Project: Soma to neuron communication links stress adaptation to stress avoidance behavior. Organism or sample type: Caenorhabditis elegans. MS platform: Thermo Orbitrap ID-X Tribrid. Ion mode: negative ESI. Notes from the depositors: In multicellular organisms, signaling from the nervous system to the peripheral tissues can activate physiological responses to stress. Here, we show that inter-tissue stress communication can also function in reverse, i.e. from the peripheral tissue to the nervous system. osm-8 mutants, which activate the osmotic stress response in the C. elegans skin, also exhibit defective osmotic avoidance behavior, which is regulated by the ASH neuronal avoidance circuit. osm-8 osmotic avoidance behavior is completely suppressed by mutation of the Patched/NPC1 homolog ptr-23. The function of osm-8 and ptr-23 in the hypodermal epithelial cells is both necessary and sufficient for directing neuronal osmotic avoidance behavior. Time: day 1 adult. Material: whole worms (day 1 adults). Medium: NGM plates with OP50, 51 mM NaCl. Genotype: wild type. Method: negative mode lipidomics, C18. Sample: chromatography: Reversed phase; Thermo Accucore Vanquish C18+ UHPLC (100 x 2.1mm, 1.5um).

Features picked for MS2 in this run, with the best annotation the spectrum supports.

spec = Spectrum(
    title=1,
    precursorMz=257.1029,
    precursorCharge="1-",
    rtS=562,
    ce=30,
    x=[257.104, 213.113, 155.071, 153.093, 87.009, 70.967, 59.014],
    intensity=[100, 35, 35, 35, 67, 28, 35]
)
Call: Ion formula C12H17O6-; adduct and structure open. Confidence 0.97.
Annotated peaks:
59.014: C2H3O2-
87.009: C3H3O3-
153.093: C9H13O2-
155.071: C8H11O3-
213.113: C11H17O4- (loss of CO2)
257.104: C12H17O6- (precursor)

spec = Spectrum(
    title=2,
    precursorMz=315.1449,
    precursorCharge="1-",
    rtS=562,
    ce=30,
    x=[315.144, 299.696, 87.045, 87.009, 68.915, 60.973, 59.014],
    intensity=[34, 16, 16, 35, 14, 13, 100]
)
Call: Ion formula C15H23O7-; adduct and structure open. Confidence 0.95.
Annotated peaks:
59.014: C2H3O2-
87.009: C3H3O3-
87.045: C4H7O2-
315.144: C15H23O7- (precursor)

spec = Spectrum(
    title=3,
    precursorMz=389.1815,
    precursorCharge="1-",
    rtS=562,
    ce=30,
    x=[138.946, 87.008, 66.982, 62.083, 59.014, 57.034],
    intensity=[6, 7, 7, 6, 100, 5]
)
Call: Ion formula C18H29O9-; adduct and structure open. Confidence 0.99.
Annotated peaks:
57.034: C3H5O-
59.014: C2H3O2-
87.008: C3H3O3-

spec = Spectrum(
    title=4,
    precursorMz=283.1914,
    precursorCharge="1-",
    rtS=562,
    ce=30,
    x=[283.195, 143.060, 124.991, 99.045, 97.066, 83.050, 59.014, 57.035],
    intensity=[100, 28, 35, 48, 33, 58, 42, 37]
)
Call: Ion formula C16H27O4-; adduct and structure open. Confidence 0.99.
Annotated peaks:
57.035: C3H5O-
59.014: C2H3O2-
83.050: C5H7O-
97.066: C6H9O-
99.045: C5H7O2-

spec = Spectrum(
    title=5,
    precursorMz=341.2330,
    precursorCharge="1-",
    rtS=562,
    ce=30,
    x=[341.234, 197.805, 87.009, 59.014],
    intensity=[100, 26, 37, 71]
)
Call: Ion formula C19H33O5-; adduct and structure open. Confidence 0.95.
Annotated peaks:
59.014: C2H3O2-
87.009: C3H3O3-
341.234: C19H33O5- (precursor)

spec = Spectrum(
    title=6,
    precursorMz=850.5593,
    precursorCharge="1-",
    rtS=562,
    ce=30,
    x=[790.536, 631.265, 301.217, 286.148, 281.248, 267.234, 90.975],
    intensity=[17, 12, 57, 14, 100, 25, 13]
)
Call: Fragments are those of a phosphatidylcholine. Mass fits PC 18:1_20:5, C46H80NO8P, as [M+HCOO]-.
Annotated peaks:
267.234: C17H31O2-
281.248: C18H33O2-
301.217: C20H29O2-

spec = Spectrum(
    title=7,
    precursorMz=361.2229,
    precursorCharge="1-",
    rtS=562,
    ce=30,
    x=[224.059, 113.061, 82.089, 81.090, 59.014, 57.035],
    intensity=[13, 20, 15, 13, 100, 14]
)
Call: Ion formula C18H33O7-; adduct and structure open. Confidence 0.99.
Annotated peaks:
57.035: C3H5O-
59.014: C2H3O2-
113.061: C6H9O2-

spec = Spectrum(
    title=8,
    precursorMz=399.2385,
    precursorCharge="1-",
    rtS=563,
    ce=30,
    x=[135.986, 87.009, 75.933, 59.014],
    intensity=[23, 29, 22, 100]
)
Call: Ion formula C21H35O7-; adduct and structure open. Confidence 0.90.
Annotated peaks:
59.014: C2H3O2-
87.009: C3H3O3-

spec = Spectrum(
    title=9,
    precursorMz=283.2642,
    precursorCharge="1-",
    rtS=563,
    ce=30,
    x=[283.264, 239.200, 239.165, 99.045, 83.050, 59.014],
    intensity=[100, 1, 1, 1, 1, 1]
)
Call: Ion formula C18H35O2-; adduct and structure open. Possibly formed in the source. Confidence 0.99.
Annotated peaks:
59.014: C2H3O2-
83.050: C5H7O-
99.045: C5H7O2-
283.264: C18H35O2- (precursor)

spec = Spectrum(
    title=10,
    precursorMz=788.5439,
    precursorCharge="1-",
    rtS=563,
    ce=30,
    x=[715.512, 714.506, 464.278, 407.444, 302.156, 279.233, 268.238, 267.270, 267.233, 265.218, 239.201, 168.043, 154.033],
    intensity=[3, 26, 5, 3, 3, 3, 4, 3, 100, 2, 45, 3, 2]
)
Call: Level 3: PC 15:1_17:1 | C40H76NO8P | [M+CH3COO]-.
Annotated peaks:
239.201: C15H27O2-
267.233: C17H31O2-
464.278: C22H43NO7P-
714.506: C39H73NO8P- (loss of C3H6O2)

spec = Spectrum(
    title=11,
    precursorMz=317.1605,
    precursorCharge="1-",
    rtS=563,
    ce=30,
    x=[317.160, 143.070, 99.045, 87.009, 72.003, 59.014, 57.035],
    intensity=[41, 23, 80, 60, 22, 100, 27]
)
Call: Ion formula C15H25O7-; adduct and structure open. Confidence 0.92.
Annotated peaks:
57.035: C3H5O-
59.014: C2H3O2-
87.009: C3H3O3-
99.045: C5H7O2-
317.160: C15H25O7- (precursor)

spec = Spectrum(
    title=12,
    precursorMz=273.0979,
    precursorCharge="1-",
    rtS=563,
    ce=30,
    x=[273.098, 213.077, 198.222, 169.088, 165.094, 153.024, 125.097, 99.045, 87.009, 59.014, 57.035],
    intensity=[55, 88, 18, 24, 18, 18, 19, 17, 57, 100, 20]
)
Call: Ion formula C12H17O7-; adduct and structure open. Confidence 0.99.
Annotated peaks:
57.035: C3H5O-
59.014: C2H3O2-
87.009: C3H3O3-
99.045: C5H7O2-
125.097: C8H13O-
169.088: C9H13O3-
213.077: C10H13O5- (loss of C2H4O2)
273.098: C12H17O7- (precursor)

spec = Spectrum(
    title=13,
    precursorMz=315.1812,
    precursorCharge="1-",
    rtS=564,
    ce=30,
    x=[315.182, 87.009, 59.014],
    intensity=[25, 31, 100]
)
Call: Ion formula C16H27O6-; adduct and structure open. Confidence 0.99.
Annotated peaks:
59.014: C2H3O2-
87.009: C3H3O3-
315.182: C16H27O6- (precursor)

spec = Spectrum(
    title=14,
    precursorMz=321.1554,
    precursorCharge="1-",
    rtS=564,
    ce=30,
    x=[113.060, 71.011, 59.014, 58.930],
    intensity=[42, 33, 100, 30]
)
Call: Ion formula C14H25O8-; adduct and structure open. Confidence 0.96.
Annotated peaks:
59.014: C2H3O2-
113.060: C6H9O2-

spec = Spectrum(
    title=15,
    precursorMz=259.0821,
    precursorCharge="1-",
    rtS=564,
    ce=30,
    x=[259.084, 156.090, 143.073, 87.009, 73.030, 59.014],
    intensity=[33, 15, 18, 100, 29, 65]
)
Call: Ion formula C11H15O7-; adduct and structure open. Confidence 0.99.
Annotated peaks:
59.014: C2H3O2-
73.030: C3H5O2-
87.009: C3H3O3-
259.084: C11H15O7- (precursor)

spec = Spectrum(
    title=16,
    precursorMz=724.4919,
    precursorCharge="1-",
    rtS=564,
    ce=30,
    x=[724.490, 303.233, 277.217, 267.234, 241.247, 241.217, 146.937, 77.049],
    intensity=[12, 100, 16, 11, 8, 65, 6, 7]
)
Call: Ion C40H71NO8P-, likely [M-H]- of C40H72NO8P; structure open. Likely class: Glycerophospholipids. Confidence 0.97.
Annotated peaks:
241.217: C15H29O2-
277.217: C18H29O2-
303.233: C20H31O2-
724.490: C40H71NO8P- (precursor)

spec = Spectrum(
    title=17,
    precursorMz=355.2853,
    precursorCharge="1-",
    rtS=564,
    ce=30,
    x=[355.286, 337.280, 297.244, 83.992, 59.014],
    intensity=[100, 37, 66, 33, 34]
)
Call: Ion formula C21H39O4-; adduct and structure open. Confidence 0.99.
Annotated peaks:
59.014: C2H3O2-
297.244: C18H33O3- (loss of C3H6O)
355.286: C21H39O4- (precursor)

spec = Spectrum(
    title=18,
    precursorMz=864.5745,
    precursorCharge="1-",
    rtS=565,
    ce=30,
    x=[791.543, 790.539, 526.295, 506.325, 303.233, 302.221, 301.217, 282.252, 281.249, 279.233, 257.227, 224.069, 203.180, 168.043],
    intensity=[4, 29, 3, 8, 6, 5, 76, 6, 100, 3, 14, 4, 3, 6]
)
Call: Head-group and chain ions give phosphatidylcholine: PC 18:1_20:5, C46H80NO8P, [M+CH3COO]-.
Annotated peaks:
168.043: C4H11NO4P-
224.069: C7H15NO5P-
257.227: C19H29-
281.249: C18H33O2-
301.217: C20H29O2-
303.233: C20H31O2-
506.325: C25H49NO7P-
790.539: C45H77NO8P- (loss of C3H6O2)

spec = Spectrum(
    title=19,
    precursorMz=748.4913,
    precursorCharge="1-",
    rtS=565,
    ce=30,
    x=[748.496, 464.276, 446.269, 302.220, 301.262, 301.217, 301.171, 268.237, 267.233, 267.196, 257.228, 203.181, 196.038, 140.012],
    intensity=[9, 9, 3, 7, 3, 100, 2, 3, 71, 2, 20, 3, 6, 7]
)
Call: Level 3: PE 17:1_20:5 | C42H72NO8P | [M-H]-.
Annotated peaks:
140.012: C2H7NO4P-
196.038: C5H11NO5P-
257.228: C19H29-
267.233: C17H31O2-
301.217: C20H29O2-
748.496: C42H71NO8P- (precursor)

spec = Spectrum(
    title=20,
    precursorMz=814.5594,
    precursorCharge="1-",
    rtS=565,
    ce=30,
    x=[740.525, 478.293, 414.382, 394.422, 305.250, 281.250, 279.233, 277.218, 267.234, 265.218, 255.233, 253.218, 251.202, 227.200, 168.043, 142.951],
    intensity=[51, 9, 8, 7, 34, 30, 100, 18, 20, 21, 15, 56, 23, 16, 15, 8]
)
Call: [M+CH3COO]- of PC 34:3, C42H78NO8P (rule-based lipid annotation).
Annotated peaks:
168.043: C4H11NO4P-
251.202: C16H27O2-
253.218: C16H29O2-
255.233: C16H31O2-
277.218: C18H29O2-
279.233: C18H31O2-
478.293: C23H45NO7P-
740.525: C41H75NO8P- (loss of C3H6O2)

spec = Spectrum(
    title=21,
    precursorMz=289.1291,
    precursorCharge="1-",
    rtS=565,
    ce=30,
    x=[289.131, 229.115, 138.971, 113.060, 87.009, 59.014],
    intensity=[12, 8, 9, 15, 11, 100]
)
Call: Ion formula C13H21O7-; adduct and structure open. Confidence 0.90.
Annotated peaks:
59.014: C2H3O2-
87.009: C3H3O3-
113.060: C6H9O2-
289.131: C13H21O7- (precursor)

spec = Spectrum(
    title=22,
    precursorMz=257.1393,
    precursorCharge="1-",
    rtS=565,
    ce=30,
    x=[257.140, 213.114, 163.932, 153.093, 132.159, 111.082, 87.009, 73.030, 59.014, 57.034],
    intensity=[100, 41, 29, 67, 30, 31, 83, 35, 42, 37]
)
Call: Ion formula C13H21O5-; adduct and structure open. Confidence 0.96.
Annotated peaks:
57.034: C3H5O-
59.014: C2H3O2-
73.030: C3H5O2-
87.009: C3H3O3-
111.082: C7H11O-
153.093: C9H13O2-
213.114: C11H17O4- (loss of C2H4O)
257.140: C13H21O5- (precursor)

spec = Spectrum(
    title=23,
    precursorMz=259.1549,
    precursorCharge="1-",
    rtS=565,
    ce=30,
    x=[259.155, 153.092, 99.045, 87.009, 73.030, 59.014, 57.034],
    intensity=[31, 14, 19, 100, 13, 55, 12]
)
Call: Ion formula C13H23O5-; adduct and structure open. Confidence 1.00.
Annotated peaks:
57.034: C3H5O-
59.014: C2H3O2-
73.030: C3H5O2-
87.009: C3H3O3-
99.045: C5H7O2-
153.092: C9H13O2-
259.155: C13H23O5- (precursor)

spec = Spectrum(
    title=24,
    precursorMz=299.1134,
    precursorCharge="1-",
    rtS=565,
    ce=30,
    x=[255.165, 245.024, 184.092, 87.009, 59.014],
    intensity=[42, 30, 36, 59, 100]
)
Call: Ion formula C14H19O7-; adduct and structure open. Confidence 0.90.
Annotated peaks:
59.014: C2H3O2-
87.009: C3H3O3-

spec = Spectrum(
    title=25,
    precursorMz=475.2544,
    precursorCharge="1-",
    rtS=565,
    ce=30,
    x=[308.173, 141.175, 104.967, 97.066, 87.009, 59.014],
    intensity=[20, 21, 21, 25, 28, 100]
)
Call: Ion formula C23H39O10-; adduct and structure open. Confidence 0.96.
Annotated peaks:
59.014: C2H3O2-
87.009: C3H3O3-
97.066: C6H9O-

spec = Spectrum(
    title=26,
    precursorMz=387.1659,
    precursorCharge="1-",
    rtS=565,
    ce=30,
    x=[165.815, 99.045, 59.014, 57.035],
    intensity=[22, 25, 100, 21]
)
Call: Ion formula C18H27O9-; adduct and structure open. Confidence 0.97.
Annotated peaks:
57.035: C3H5O-
59.014: C2H3O2-
99.045: C5H7O2-

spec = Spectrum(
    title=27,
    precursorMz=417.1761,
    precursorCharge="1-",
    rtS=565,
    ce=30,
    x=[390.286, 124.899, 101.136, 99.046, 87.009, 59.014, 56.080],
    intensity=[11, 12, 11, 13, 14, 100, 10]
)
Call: Ion formula C19H29O10-; adduct and structure open. Confidence 0.97.
Annotated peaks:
59.014: C2H3O2-
87.009: C3H3O3-
99.046: C5H7O2-

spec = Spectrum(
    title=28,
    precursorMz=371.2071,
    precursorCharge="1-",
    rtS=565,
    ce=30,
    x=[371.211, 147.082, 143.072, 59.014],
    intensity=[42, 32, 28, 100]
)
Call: Ion formula C19H31O7-; adduct and structure open. Confidence 0.93.
Annotated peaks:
59.014: C2H3O2-
143.072: C7H11O3-
147.082: C10H11O-
371.211: C19H31O7- (precursor)

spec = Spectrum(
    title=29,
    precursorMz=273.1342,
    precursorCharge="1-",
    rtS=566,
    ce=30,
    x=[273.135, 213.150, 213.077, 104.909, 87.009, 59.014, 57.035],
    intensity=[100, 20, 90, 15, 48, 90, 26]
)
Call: Ion formula C13H21O6-; adduct and structure open. Confidence 1.00.
Annotated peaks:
57.035: C3H5O-
59.014: C2H3O2-
87.009: C3H3O3-
213.077: C10H13O5- (loss of C3H8O)
273.135: C13H21O6- (precursor)
